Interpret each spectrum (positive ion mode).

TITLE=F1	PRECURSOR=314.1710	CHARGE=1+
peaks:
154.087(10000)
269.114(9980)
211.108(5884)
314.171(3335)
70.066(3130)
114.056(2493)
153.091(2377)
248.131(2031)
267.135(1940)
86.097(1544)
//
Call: Ion formula C14H24N3O5+; adduct and structure open. Confidence 0.95. RT = 341 s.
Annotated peaks: 314.171 C14H24N3O5+ precursor; 269.114 C12H17N2O5+ loss of C2H7N; 267.135 C13H19N2O4+ loss of CH5NO; 211.108 C10H15N2O3+ loss of C4H9NO2; 154.087 C8H12NO2+ loss of C6H12N2O3; 153.091 C9H13O2+ loss of C5H11N3O3; 114.056 C5H8NO2+; 86.097 C5H12N+; 70.066 C4H8N+

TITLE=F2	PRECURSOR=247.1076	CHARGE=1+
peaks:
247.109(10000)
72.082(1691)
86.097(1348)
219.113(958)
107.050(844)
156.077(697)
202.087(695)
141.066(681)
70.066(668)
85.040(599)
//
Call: Ion formula C13H15N2O3+; adduct and structure open. Confidence 0.99. RT = 341 s.
Annotated peaks: 247.109 C13H15N2O3+ precursor; 219.113 C12H15N2O2+ loss of CO; 202.087 C12H12NO2+ loss of CH3NO; 141.066 C6H9N2O2+ loss of C7H6O; 107.050 C7H7O+ loss of C6H8N2O2; 85.040 C3H5N2O+ loss of C10H10O2; 72.082 C4H10N+ loss of C9H5NO3; 70.066 C4H8N+ loss of C9H7NO3

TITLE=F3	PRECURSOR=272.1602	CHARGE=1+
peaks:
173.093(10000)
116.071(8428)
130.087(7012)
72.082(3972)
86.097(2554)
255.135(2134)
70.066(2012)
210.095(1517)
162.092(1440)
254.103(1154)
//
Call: Ion C12H22N3O4+, likely [M+H]+ of C12H21N3O4; structure open. Confidence 0.96. RT = 342 s.
Annotated peaks: 255.135 C12H19N2O4+ loss of NH3; 173.093 C7H13N2O3+ loss of C5H9NO; 162.092 C10H12NO+ loss of C2H10N2O3; 130.087 C6H12NO2+ loss of C6H10N2O2; 116.071 C5H10NO2+ loss of C7H12N2O2; 86.097 C5H12N+ loss of C7H10N2O4; 72.082 C4H10N+; 70.066 C4H8N+

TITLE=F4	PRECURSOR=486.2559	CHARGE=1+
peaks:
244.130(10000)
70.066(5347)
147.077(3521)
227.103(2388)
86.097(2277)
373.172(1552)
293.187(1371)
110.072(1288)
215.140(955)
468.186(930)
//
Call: Ion C21H36N5O8+, likely [M+H]+ of C21H35N5O8; structure open. Confidence 1.00. RT = 342 s.
Annotated peaks: 373.172 C15H25N4O7+ loss of C6H11NO; 293.187 C16H25N2O3+ loss of C5H11N3O5; 244.130 C10H18N3O4+; 227.103 C10H15N2O4+; 215.140 C10H19N2O3+; 147.077 C5H11N2O3+; 110.072 C5H8N3+; 86.097 C5H12N+; 70.066 C4H8N+

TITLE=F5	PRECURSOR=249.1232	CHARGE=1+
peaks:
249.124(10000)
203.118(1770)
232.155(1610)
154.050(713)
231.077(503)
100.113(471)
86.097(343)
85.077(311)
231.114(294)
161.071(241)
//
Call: Ion formula C13H17N2O3+; adduct and structure open. May be an in-source fragment. Confidence 0.96. RT = 342 s.
Annotated peaks: 249.124 C13H17N2O3+ precursor; 231.114 C13H15N2O2+ loss of H2O; 203.118 C12H15N2O+ loss of CH2O2; 161.071 C9H9N2O+ loss of C4H8O2; 154.050 C7H8NO3+ loss of C6H9N; 86.097 C5H12N+ loss of C8H5NO3; 85.077 C4H9N2+ loss of C9H8O3

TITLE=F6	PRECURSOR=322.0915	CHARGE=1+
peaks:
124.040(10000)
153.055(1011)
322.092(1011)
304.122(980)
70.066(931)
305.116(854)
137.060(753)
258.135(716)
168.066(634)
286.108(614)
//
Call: Tentative composition C15H16NO7+. Confidence 0.84. RT = 343 s.
Annotated peaks: 322.092 C15H16NO7+ precursor; 168.066 C8H10NO3+ loss of C7H6O4; 153.055 C8H9O3+ loss of C7H7NO4; 137.060 C8H9O2+ loss of C7H7NO5; 124.040 C6H6NO2+ loss of C9H10O5; 70.066 C4H8N+

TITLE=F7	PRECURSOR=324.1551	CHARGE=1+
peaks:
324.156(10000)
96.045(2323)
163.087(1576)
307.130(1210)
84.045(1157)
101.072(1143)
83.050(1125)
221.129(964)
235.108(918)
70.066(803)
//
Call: Ion C15H22N3O5+, likely [M+H]+ of C15H21N3O5; structure open. Confidence 0.86. RT = 343 s.
Annotated peaks: 324.156 C15H22N3O5+ precursor; 307.130 C15H19N2O5+ loss of NH3; 235.108 C12H15N2O3+ loss of C3H7NO2; 221.129 C12H17N2O2+ loss of C3H5NO3; 163.087 C9H11N2O+ loss of C6H11NO4; 101.072 C4H9N2O+; 96.045 C5H6NO+; 84.045 C4H6NO+; 83.050 C5H7O+; 70.066 C4H8N+

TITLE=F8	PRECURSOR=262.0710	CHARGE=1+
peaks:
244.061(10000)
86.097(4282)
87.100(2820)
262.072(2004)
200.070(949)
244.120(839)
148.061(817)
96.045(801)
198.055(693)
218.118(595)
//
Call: Ion C13H12NO5+, likely [M+H]+ of C13H11NO5; structure open. Confidence 0.95. RT = 344 s.
Annotated peaks: 262.072 C13H12NO5+ precursor; 244.061 C13H10NO4+ loss of H2O; 198.055 C12H8NO2+ loss of CH2O2 + H2O; 96.045 C5H6NO+ loss of C8H6O4

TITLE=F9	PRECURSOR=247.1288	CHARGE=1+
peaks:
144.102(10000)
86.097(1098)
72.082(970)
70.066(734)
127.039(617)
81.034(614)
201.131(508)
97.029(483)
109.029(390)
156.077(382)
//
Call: Ion C10H19N2O5+, likely [M+H]+ of C10H18N2O5; structure open. Likely class: Carboxylic acids and derivatives. Confidence 1.00. RT = 345 s.
Annotated peaks: 144.102 C7H14NO2+ loss of C3H5NO3; 127.039 C6H7O3+ loss of C4H12N2O2; 97.029 C5H5O2+ loss of C5H14N2O3; 86.097 C5H12N+ loss of C5H7NO5; 81.034 C5H5O+ loss of C5H14N2O4; 72.082 C4H10N+ loss of C6H9NO5; 70.066 C4H8N+ loss of C6H11NO5

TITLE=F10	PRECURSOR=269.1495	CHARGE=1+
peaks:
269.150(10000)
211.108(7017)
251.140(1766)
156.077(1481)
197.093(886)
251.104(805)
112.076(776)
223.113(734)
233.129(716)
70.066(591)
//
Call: Ion formula C13H21N2O4+; adduct and structure open. Confidence 1.00. RT = 345 s.
Annotated peaks: 269.150 C13H21N2O4+ precursor; 251.140 C13H19N2O3+ loss of H2O; 233.129 C13H17N2O2+ loss of 2 H2O; 211.108 C10H15N2O3+ loss of C3H6O; 197.093 C9H13N2O3+ loss of C4H8O; 112.076 C6H10NO+ loss of C7H11NO3; 70.066 C4H8N+ loss of C9H13NO4

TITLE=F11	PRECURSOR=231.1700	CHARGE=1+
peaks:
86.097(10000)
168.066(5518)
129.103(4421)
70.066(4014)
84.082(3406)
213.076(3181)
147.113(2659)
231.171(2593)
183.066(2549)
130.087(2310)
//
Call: Ion formula C11H23N2O3+; adduct and structure open. Likely class: Carboxylic acids and derivatives. Confidence 0.90. RT = 346 s.
Annotated peaks: 231.171 C11H23N2O3+ precursor; 147.113 C6H15N2O2+ loss of C5H8O; 130.087 C6H12NO2+ loss of C5H11NO; 129.103 C6H13N2O+ loss of C5H10O2; 86.097 C5H12N+ loss of C6H11NO3; 84.082 C5H10N+ loss of C6H13NO3; 70.066 C4H8N+ loss of C7H15NO3

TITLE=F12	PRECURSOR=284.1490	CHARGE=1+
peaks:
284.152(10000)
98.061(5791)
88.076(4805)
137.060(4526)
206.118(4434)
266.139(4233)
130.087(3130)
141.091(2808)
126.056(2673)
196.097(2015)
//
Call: Ion C14H22NO5+, likely [M+H]+ of C14H21NO5; structure open. Confidence 0.86. RT = 346 s.
Annotated peaks: 284.152 C14H22NO5+ precursor; 266.139 C14H20NO4+ loss of H2O; 206.118 C12H16NO2+ loss of C2H6O3; 196.097 C10H14NO3+ loss of C4H8O2; 141.091 C8H13O2+ loss of C6H9NO3; 137.060 C8H9O2+ loss of C6H13NO3; 130.087 C6H12NO2+ loss of C8H10O3; 126.056 C6H8NO2+ loss of C8H14O3; 98.061 C5H8NO+ loss of C9H14O4; 88.076 C4H10NO+ loss of C10H12O4

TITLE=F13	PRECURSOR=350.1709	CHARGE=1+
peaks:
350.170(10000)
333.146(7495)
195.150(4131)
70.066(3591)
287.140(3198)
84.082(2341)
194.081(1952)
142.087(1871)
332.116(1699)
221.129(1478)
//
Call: Unknown. RT = 346 s

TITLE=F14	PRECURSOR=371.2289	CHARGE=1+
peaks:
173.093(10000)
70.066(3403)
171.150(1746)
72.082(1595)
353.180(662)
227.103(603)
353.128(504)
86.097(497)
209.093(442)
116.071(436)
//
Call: Ion C17H31N4O5+, likely [M+H]+ of C17H30N4O5; structure open. Confidence 0.99. RT = 346 s.
Annotated peaks: 227.103 C10H15N2O4+ loss of C7H16N2O; 209.093 C10H13N2O3+ loss of C7H18N2O2; 173.093 C7H13N2O3+ loss of C10H18N2O2; 171.150 C9H19N2O+; 116.071 C5H10NO2+; 86.097 C5H12N+; 72.082 C4H10N+; 70.066 C4H8N+

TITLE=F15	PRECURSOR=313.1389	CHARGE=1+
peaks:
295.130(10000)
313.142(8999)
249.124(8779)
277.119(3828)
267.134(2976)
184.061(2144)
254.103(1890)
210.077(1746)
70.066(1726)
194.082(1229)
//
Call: Ion formula C14H21N2O6+; adduct and structure open. Confidence 1.00. RT = 347 s.
Annotated peaks: 313.142 C14H21N2O6+ precursor; 295.130 C14H19N2O5+ loss of H2O; 277.119 C14H17N2O4+ loss of 2 H2O; 267.134 C13H19N2O4+ loss of CH2O2; 254.103 C12H16NO5+ loss of C2H5NO; 249.124 C13H17N2O3+ loss of CH2O2 + H2O; 210.077 C10H12NO4+ loss of C4H9NO2; 194.082 C10H12NO3+ loss of C4H9NO3; 184.061 C8H10NO4+ loss of C6H11NO2; 70.066 C4H8N+

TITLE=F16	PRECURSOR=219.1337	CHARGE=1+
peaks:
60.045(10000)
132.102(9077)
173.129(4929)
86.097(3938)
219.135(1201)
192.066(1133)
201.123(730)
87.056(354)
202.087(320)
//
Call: Level 2: Serylleucine | C9H18N2O4 | [M+H]+ | CC(C)CC(NC(=O)C(N)CO)C(=O)O Isomers are not excluded. Compound class: Organic acids and derivatives > Carboxylic acids and derivatives. RT = 348 s.
Annotated peaks: 219.135 C9H19N2O4+ precursor; 201.123 C9H17N2O3+ loss of H2O; 173.129 C8H17N2O2+ loss of CH2O2; 132.102 C6H14NO2+ loss of C3H5NO2; 87.056 C3H7N2O+ loss of C6H12O3; 86.097 C5H12N+ loss of C4H7NO4; 60.045 C2H6NO+ loss of C7H13NO3

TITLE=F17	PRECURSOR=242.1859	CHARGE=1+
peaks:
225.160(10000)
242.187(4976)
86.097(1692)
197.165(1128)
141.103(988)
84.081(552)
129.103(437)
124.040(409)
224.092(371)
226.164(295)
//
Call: Tentative composition C12H24N3O2+. Confidence 0.55. RT = 348 s.
Annotated peaks: 242.187 C12H24N3O2+ precursor; 225.160 C12H21N2O2+ loss of NH3; 197.165 C11H21N2O+ loss of CH3NO; 141.103 C7H13N2O+ loss of C5H11NO; 129.103 C6H13N2O+ loss of C6H11NO; 124.040 C6H6NO2+ loss of C6H18N2; 86.097 C5H12N+ loss of C7H12N2O2; 84.081 C5H10N+ loss of C7H14N2O2

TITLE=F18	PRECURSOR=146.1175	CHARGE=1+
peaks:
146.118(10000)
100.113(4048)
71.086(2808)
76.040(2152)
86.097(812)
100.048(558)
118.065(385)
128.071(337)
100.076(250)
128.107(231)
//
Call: Ion formula C7H16NO2+; adduct and structure open. Likely class: Carboxylic acids and derivatives. Confidence 1.00. RT = 348 s.
Annotated peaks: 146.118 C7H16NO2+ precursor; 128.107 C7H14NO+ loss of H2O; 100.113 C6H14N+ loss of CH2O2; 100.076 C5H10NO+ loss of C2H6O; 86.097 C5H12N+ loss of C2H4O2; 76.040 C2H6NO2+ loss of C5H10; 71.086 C5H11+ loss of C2H5NO2

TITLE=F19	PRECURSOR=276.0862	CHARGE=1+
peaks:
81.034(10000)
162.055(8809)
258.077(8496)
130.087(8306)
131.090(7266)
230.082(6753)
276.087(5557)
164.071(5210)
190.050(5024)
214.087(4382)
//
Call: Ion C14H14NO5+, likely [M+H]+ of C14H13NO5; structure open. Confidence 0.97. RT = 348 s.
Annotated peaks: 276.087 C14H14NO5+ precursor; 258.077 C14H12NO4+ loss of H2O; 230.082 C13H12NO3+ loss of CH2O2; 214.087 C13H12NO2+ loss of CH2O3; 190.050 C10H8NO3+ loss of C4H6O2; 164.071 C9H10NO2+ loss of C5H4O3; 162.055 C9H8NO2+ loss of C5H6O3; 81.034 C5H5O+ loss of C9H9NO4

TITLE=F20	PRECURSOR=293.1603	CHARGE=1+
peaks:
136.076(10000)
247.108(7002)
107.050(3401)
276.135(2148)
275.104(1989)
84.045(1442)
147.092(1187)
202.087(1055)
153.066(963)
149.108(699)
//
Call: Tentative composition C14H21N4O3+. Confidence 0.52. RT = 349 s.
Annotated peaks: 276.135 C14H18N3O3+ loss of NH3; 247.108 C13H15N2O3+ loss of CH6N2; 202.087 C12H12NO2+ loss of C2H9N3O; 153.066 C7H9N2O2+ loss of C7H12N2O; 149.108 C9H13N2+ loss of C5H8N2O3; 147.092 C9H11N2+ loss of C5H10N2O3; 136.076 C8H10NO+ loss of C6H11N3O2; 107.050 C7H7O+ loss of C7H14N4O2; 84.045 C4H6NO+

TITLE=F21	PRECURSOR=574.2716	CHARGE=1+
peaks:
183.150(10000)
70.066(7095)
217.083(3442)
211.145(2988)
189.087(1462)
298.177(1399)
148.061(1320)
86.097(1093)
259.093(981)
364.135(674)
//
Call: Ion C24H40N5O11+, likely [M+H]+ of C24H39N5O11; structure open. Likely class: Polypeptides. Confidence 1.00. RT = 349 s.
Annotated peaks: 298.177 C14H24N3O4+; 259.093 C10H15N2O6+; 217.083 C8H13N2O5+; 211.145 C11H19N2O2+; 189.087 C7H13N2O4+; 183.150 C10H19N2O+; 148.061 C5H10NO4+; 86.097 C5H12N+; 70.066 C4H8N+

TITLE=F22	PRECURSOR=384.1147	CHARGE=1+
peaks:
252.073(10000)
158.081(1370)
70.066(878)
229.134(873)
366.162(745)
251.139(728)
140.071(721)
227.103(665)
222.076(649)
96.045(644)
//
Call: S-N6-succinyladenosine, O=C(O)CC(Nc1ncnc2c1ncn2C1OC(CO)C(O)C1O)C(=O)O; C14H17N5O8, [M+H]+. No standard was run. Likely class: Purine nucleosides. Confidence 0.91. RT = 349 s.
Annotated peaks: 227.103 C10H15N2O4+ loss of C4H3N3O4; 222.076 C11H12NO4+ loss of C3H6N4O4; 158.081 C7H12NO3+; 140.071 C7H10NO2+; 96.045 C5H6NO+; 70.066 C4H8N+
Candidates for C14H17N5O8 [M+H]+, with the chance of each: S-N6-succinyladenosine, O=C(O)CC(Nc1ncnc2c1ncn2C1OC(CO)C(O)C1O)C(=O)O (0.91); none of these (0.09)

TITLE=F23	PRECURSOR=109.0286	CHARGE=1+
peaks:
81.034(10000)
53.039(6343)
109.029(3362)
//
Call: Ion formula C6H5O2+; adduct and structure open. May be an in-source fragment. Confidence 1.00. RT = 350 s.
Annotated peaks: 109.029 C6H5O2+ precursor; 81.034 C5H5O+ loss of CO; 53.039 C4H5+ loss of C2O2

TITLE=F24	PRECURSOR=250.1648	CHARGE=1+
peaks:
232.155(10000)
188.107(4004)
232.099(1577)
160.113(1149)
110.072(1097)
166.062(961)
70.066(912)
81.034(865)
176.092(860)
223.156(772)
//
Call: Ion C11H24NO5+, likely [M+H]+ of C11H23NO5; structure open. Likely class: Organooxygen compounds. Confidence 0.98. RT = 350 s.
Annotated peaks: 232.155 C11H22NO4+ loss of H2O; 223.156 C10H23O5+ loss of HCN; 176.092 C7H14NO4+ loss of C4H10O; 160.113 C11H14N+ loss of H10O5; 81.034 C5H5O+ loss of C6H19NO4; 70.066 C4H8N+ loss of C7H16O5

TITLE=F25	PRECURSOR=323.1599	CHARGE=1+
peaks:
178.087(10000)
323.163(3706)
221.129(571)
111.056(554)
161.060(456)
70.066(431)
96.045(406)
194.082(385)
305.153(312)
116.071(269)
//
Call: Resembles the [M+H]+ spectrum of Tyrosyl-Valine (CC(C)C(NC(=O)C(N)Cc1ccc(O)cc1)C(=O)O, m/z 281.1496); the precursor differs by +C2H2O. Likely C16H22N2O5, observed as [M+H]+. The formula is firmer than the structure. RT = 351 s.
Annotated peaks: 323.163 C16H23N2O5+ precursor; 178.087 C10H12NO2+ loss of C6H11NO3; 161.060 C10H9O2+ loss of C6H14N2O3; 116.071 C5H10NO2+; 70.066 C4H8N+

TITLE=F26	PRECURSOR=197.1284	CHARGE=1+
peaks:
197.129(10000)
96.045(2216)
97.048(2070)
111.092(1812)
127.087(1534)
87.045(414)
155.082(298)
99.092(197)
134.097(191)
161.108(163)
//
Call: Ion formula C10H17N2O2+; adduct and structure open. Confidence 0.95. RT = 351 s.
Annotated peaks: 197.129 C10H17N2O2+ precursor; 161.108 C10H13N2+ loss of 2 H2O; 155.082 C7H11N2O2+ loss of C3H6; 134.097 C9H12N+ loss of CH5NO2; 127.087 C6H11N2O+ loss of C4H6O; 111.092 C6H11N2+ loss of C4H6O2; 99.092 C5H11N2+ loss of C5H6O2; 96.045 C5H6NO+ loss of C5H11NO; 87.045 C4H7O2+ loss of C6H10N2

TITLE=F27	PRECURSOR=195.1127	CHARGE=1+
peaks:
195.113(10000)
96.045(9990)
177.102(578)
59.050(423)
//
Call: Ion formula C10H15N2O2+; adduct and structure open. Confidence 0.99. RT = 351 s.
Annotated peaks: 195.113 C10H15N2O2+ precursor; 177.102 C10H13N2O+ loss of H2O; 96.045 C5H6NO+ loss of C5H9NO; 59.050 C3H7O+ loss of C7H8N2O

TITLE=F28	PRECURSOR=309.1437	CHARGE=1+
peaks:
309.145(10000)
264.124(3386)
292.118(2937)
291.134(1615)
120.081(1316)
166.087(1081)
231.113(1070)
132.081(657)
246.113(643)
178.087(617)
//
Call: Ion formula C15H21N2O5+; adduct and structure open. Confidence 0.98. RT = 351 s.
Annotated peaks: 309.145 C15H21N2O5+ precursor; 292.118 C15H18NO5+ loss of NH3; 291.134 C15H19N2O4+ loss of H2O; 264.124 C14H18NO4+ loss of CH3NO; 246.113 C14H16NO3+ loss of CH5NO2; 231.113 C13H15N2O2+ loss of C2H6O3; 178.087 C10H12NO2+ loss of C5H9NO3; 166.087 C9H12NO2+ loss of C6H9NO3; 132.081 C9H10N+ loss of C6H11NO5; 120.081 C8H10N+ loss of C7H11NO5

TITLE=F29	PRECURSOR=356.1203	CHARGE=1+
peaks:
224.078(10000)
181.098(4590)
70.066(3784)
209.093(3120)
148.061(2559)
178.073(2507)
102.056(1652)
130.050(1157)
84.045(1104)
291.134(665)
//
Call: Ion C13H18N5O7+, likely [M+H]+ of C13H17N5O7; structure open. Confidence 0.98. RT = 351 s.
Annotated peaks: 224.078 C8H10N5O3+ loss of C5H8O4; 209.093 C10H13N2O3+ loss of C3H5N3O4; 181.098 C9H13N2O2+ loss of C4H5N3O5; 178.073 C7H8N5O+ loss of C6H10O6; 148.061 C5H10NO4+; 130.050 C5H8NO3+; 102.056 C4H8NO2+; 84.045 C4H6NO+; 70.066 C4H8N+
Candidates for C13H17N5O7 [M+H]+, with the chance of each: CC(Nc1nc(O)c2ncn(C3OC(CO)C(O)C3O)c2n1)C(=O)O (0.10); none of these (0.90)

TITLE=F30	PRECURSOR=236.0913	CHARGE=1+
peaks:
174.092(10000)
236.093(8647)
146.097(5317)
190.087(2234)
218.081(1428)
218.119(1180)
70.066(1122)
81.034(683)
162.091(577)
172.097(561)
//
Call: Ion formula C12H14NO4+; adduct and structure open. Confidence 1.00. RT = 352 s.
Annotated peaks: 236.093 C12H14NO4+ precursor; 218.081 C12H12NO3+ loss of H2O; 190.087 C11H12NO2+ loss of CH2O2; 174.092 C11H12NO+ loss of CH2O3; 162.091 C10H12NO+ loss of C2H2O3; 146.097 C10H12N+ loss of C2H2O4; 81.034 C5H5O+ loss of C7H9NO3; 70.066 C4H8N+ loss of C8H6O4

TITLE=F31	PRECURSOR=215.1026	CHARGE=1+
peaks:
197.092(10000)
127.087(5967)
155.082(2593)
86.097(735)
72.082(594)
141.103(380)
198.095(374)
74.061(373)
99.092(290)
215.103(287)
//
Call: Ion C9H15N2O4+, likely [M+H]+ of C9H14N2O4; structure open. Likely class: Carboxylic acids and derivatives. Confidence 0.99. RT = 352 s.
Annotated peaks: 215.103 C9H15N2O4+ precursor; 197.092 C9H13N2O3+ loss of H2O; 155.082 C7H11N2O2+ loss of C2H4O2; 127.087 C6H11N2O+ loss of C3H4O3; 86.097 C5H12N+ loss of C4H3NO4; 72.082 C4H10N+ loss of C5H5NO4
Candidates for C9H14N2O4 [M+H]+, with the chance of each: Cairomycin A, CC(C)C1NC(=O)C(CC(=O)O)NC1=O (0.10); none of these (0.90)

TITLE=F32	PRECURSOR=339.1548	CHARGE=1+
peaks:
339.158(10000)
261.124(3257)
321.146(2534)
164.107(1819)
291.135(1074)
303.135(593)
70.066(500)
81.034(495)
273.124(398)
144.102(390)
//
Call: Ion formula C16H23N2O6+; adduct and structure open. Confidence 0.98. RT = 352 s.
Annotated peaks: 339.158 C16H23N2O6+ precursor; 321.146 C16H21N2O5+ loss of H2O; 303.135 C16H19N2O4+ loss of 2 H2O; 291.135 C15H19N2O4+ loss of CH4O2; 273.124 C15H17N2O3+ loss of CH6O3; 261.124 C14H17N2O3+ loss of C2H6O3; 164.107 C10H14NO+ loss of C6H9NO5; 144.102 C7H14NO2+ loss of C9H9NO4; 81.034 C5H5O+; 70.066 C4H8N+

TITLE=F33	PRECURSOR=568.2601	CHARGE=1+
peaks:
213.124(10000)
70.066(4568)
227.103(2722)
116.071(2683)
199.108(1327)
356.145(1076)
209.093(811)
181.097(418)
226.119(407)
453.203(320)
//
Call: Ion C25H38N5O10+, likely [M+H]+ of C25H37N5O10; structure open. Likely class: Polypeptides. Confidence 0.99. RT = 352 s.
Annotated peaks: 227.103 C10H15N2O4+; 226.119 C10H16N3O3+; 213.124 C10H17N2O3+; 209.093 C10H13N2O3+; 199.108 C9H15N2O3+; 181.097 C9H13N2O2+; 116.071 C5H10NO2+; 70.066 C4H8N+

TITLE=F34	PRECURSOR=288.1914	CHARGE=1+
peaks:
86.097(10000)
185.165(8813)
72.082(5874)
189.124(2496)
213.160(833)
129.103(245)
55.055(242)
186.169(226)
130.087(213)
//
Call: Ion C13H26N3O4+, likely [M+H]+ of C13H25N3O4; structure open. Likely class: Polypeptides. Confidence 0.99. RT = 353 s.
Annotated peaks: 213.160 C11H21N2O2+ loss of C2H5NO2; 189.124 C8H17N2O3+ loss of C5H9NO; 185.165 C10H21N2O+ loss of C3H5NO3; 86.097 C5H12N+; 72.082 C4H10N+
Candidates for C13H25N3O4 [M+H]+, with the chance of each: Ile-Val-Gly, CCC(C)C(N)C(=O)NC(C(=O)NCC(=O)O)C(C)C (0.43); Val-Ile-Gly, CCC(C)C(NC(=O)C(N)C(C)C)C(=O)NCC(=O)O (0.04); none of these (0.53)

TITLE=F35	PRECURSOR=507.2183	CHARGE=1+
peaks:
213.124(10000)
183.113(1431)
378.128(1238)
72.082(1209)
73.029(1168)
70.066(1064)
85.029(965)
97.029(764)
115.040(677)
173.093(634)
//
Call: Ion C21H35N2O12+, likely [M+H]+ of C21H34N2O12; structure open. Confidence 0.95. RT = 353 s.
Annotated peaks: 378.128 C14H22N2O10+•; 213.124 C10H17N2O3+; 183.113 C9H15N2O2+; 173.093 C7H13N2O3+; 115.040 C5H7O3+; 97.029 C5H5O2+; 85.029 C4H5O2+; 73.029 C3H5O2+; 72.082 C4H10N+; 70.066 C4H8N+

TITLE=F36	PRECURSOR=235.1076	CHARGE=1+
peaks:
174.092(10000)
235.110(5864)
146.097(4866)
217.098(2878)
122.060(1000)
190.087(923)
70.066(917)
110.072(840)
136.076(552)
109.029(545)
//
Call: Ion formula C12H15N2O3+; adduct and structure open. Confidence 1.00. RT = 353 s.
Annotated peaks: 235.110 C12H15N2O3+ precursor; 217.098 C12H13N2O2+ loss of H2O; 190.087 C11H12NO2+ loss of CH3NO; 174.092 C11H12NO+ loss of CH3NO2; 146.097 C10H12N+ loss of C2H3NO3; 136.076 C8H10NO+ loss of C4H5NO2; 122.060 C7H8NO+ loss of C5H7NO2; 109.029 C6H5O2+ loss of C6H10N2O; 70.066 C4H8N+ loss of C8H7NO3

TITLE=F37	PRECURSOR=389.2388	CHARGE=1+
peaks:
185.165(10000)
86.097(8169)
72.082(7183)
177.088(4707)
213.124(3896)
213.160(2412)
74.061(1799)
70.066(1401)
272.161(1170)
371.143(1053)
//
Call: Ion C17H33N4O6+, likely [M+H]+ of C17H32N4O6; structure open. Likely class: Polypeptides. Confidence 0.95. RT = 353 s.
Annotated peaks: 213.160 C11H21N2O2+ loss of C6H12N2O4; 213.124 C10H17N2O3+ loss of C7H16N2O3; 185.165 C10H21N2O+; 177.088 C6H13N2O4+; 86.097 C5H12N+; 74.061 C3H8NO+; 72.082 C4H10N+; 70.066 C4H8N+

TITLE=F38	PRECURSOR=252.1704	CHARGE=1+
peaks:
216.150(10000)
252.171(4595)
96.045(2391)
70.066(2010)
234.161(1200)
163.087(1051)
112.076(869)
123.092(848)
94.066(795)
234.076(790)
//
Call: Best formula C13H21N3O2 as [M+H]+; not identified further. RT = 354 s.
Annotated peaks: 252.171 C13H22N3O2+ precursor; 234.161 C13H20N3O+ loss of H2O; 216.150 C13H18N3+ loss of 2 H2O; 163.087 C9H11N2O+ loss of C4H11NO; 123.092 C7H11N2+ loss of C6H11NO2; 112.076 C6H10NO+ loss of C7H12N2O; 96.045 C5H6NO+ loss of C8H16N2O; 94.066 C6H8N+ loss of C7H14N2O2; 70.066 C4H8N+ loss of C9H14N2O2

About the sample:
Source given for the study: cereal vinegar sediment (food)
Mass spectrometer: Q Exactive HF-X
Method: positive mode, HSS T3, Q Exactive HF-X
Material: cereal vinegar sediment
Extract: 80% methanol
Project: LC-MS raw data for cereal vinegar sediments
Tags: cereal vinegar sediment, LC-MS
